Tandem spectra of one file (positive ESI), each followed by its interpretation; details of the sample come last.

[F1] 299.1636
[299.1638 (100)[C19H23O3+ (precursor)] 155.0856 (77)[C12H11+] 131.0856 (44) 253.1587 (42)[C18H21O+ (loss of CH2O2)] 171.1170 (39)[C13H15+] 253.1950 (36) 109.1013 (34)[C8H13+] 211.1482 (27)[C16H19+ (loss of C3H4O3)] 95.0856 (26)[C7H11+] 145.1013 (25) 107.0856 (24)[C8H11+] 81.0701 (19)[C6H9+] 93.0699 (18)[C7H9+] 281.1530 (18)[C19H21O2+ (loss of H2O)] 121.1011 (17) 197.1328 (16)[C15H17+] 133.1012 (15) 149.1326 (14)[C11H17+]]
ID: Ion formula C19H23O3+; adduct and structure open. Confidence 1.00. RT 187 s.

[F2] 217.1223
[133.1012 (100) 217.1228 (23)[C14H17O2+ (precursor)] 189.1275 (14)[C13H17O+ (loss of CO)] 105.0699 (7)[C8H9+] 171.1167 (6)[C13H15+ (loss of CH2O2)] 157.1012 (6)[C12H13+ (loss of C2H4O2)] 175.1119 (5)[C12H15O+ (loss of C2H2O)] 134.1046 (5) 189.0913 (4)[C12H13O2+ (loss of C2H4)] 147.1170 (4) 161.0961 (4) 131.0858 (4) 159.1169 (3) 93.0699 (3) 119.0857 (3) 147.0808 (3) 199.1123 (3) 145.1013 (3)]
ID: Ion formula C14H17O2+; adduct and structure open. Confidence 1.00. RT 187 s.

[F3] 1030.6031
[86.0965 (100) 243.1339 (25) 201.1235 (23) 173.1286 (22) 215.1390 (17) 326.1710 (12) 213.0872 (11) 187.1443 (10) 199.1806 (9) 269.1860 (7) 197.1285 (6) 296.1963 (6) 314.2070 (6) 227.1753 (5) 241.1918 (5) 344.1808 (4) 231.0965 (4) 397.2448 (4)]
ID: No confident match or formula. RT 188 s.

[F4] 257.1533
[197.1325 (100)[C15H17+ (loss of C2H4O2)] 257.1536 (79)[C17H21O2+ (precursor)] 211.1482 (23)[C16H19+ (loss of CH2O2)] 95.0856 (19)[C7H11+] 155.0856 (18)[C12H11+] 81.0700 (17)[C6H9+] 169.1011 (17)[C13H13+ (loss of C4H8O2)] 229.1587 (16)[C16H21O+ (loss of CO)] 201.0912 (16)[C13H13O2+ (loss of C4H8)] 239.1433 (13)[C17H19O+ (loss of H2O)] 99.0441 (13)[C5H7O2+] 119.0856 (12)[C9H11+] 195.1173 (11)[C15H15+ (loss of C2H6O2)] 133.1013 (11) 131.0855 (10) 183.1170 (10)[C14H15+ (loss of C3H6O2)] 198.1355 (9) 69.0702 (9)[C5H9+]]
ID: Ion formula C17H21O2+; adduct and structure open. Confidence 1.00. RT 189 s.

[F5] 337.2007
[273.1848 (100)[C18H25O2+ (loss of CH2O2 + H2O)] 81.0700 (73)[C6H9+] 95.0856 (71)[C7H11+] 337.2002 (63)[C19H29O5+ (precursor)] 121.1012 (62) 109.1012 (62)[C8H13+] 227.1799 (56)[C17H23+] 107.0855 (54)[C8H11+] 145.1012 (53) 319.1901 (53)[C19H27O4+ (loss of H2O)] 127.0754 (51)[C7H11O2+] 301.2159 (48) 133.1012 (48) 119.0856 (47)[C9H11+] 301.1794 (46)[C19H25O3+ (loss of 2 H2O)] 147.1170 (46) 255.1744 (43)[C18H23O+ (loss of CH6O4)] 255.2108 (41)]
ID: Ion formula C19H29O5+; adduct and structure open. Confidence 0.98. RT 190 s.

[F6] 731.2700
[137.0598 (100)[C8H9O2+] 233.0808 (43)[C13H13O4+] 175.0755 (39)[C11H11O2+] 151.0391 (30)[C8H7O3+] 271.0963 (23)[C16H15O4+] 187.0754 (20)[C12H11O2+] 203.0702 (17)[C12H11O3+] 189.0911 (13)[C12H13O2+] 81.0337 (13)[C5H5O+] 205.0858 (8)[C12H13O3+] 259.0963 (8)[C15H15O4+] 131.0493 (7)[C9H7O+] 151.0751 (7)[C9H11O2+] 215.0700 (7)[C13H11O3+] 157.0648 (7)[C11H9O+] 163.0752 (7)[C10H11O2+] 239.0700 (7)[C15H11O3+] 463.1747 (7)[C27H27O7+]]
ID: Likely formula C40H42O13 ([M+H]+, ion C40H43O13+). Confidence 0.94. RT 190 s.

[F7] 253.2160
[69.0702 (100)[C5H9+] 83.0857 (83)[C6H11+] 97.1012 (82)[C7H13+] 95.0855 (82)[C7H11+] 81.0700 (82)[C6H9+] 121.1012 (63) 217.1953 (62)[C16H25+ (loss of 2 H2O)] 135.1169 (53)[C10H15+] 55.0547 (44)[C4H7+] 109.1012 (42)[C8H13+] 235.2057 (42)[C16H27O+ (loss of H2O)] 133.1012 (39) 67.0546 (39)[C5H7+] 147.1169 (36) 111.1169 (33)[C8H15+] 93.0699 (32)[C7H9+] 253.2166 (31)[C16H29O2+ (precursor)] 119.0856 (30)[C9H11+]]
ID: Ion formula C16H29O2+; adduct and structure open. Confidence 1.00. RT 190 s.

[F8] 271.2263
[69.0702 (100)[C5H9+] 97.1012 (90)[C7H13+] 95.0855 (86)[C7H11+] 83.0856 (82)[C6H11+] 81.0700 (78)[C6H9+] 121.1012 (60) 217.1953 (59)[C16H25+ (loss of 3 H2O)] 135.1168 (56)[C10H15+] 109.1012 (46)[C8H13+] 235.2056 (41)[C16H27O+ (loss of 2 H2O)] 55.0547 (38)[C4H7+] 67.0546 (37)[C5H7+] 133.1012 (37) 111.1168 (36)[C8H15+] 147.1168 (35) 107.0855 (33)[C8H11+] 119.0856 (29)[C9H11+] 93.0699 (29)[C7H9+]]
ID: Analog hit: 16-hydroxypalmitic acid | O=C(O)CCCCCCCCCCCCCCCO | [M+H]+ | delta -2.0157 | -H2. So [M+H]+ of C16H30O3. Suggests two fewer hydrogens (one more ring or double bond). The scaffold is a hypothesis. RT 190 s.

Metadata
Source given for the study: environmental samples
Mass spectrometer: Q Exactive
Preparation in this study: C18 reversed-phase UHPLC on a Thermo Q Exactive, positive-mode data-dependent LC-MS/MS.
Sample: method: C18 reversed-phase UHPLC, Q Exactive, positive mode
Data set: EMP 500 Metabolomics
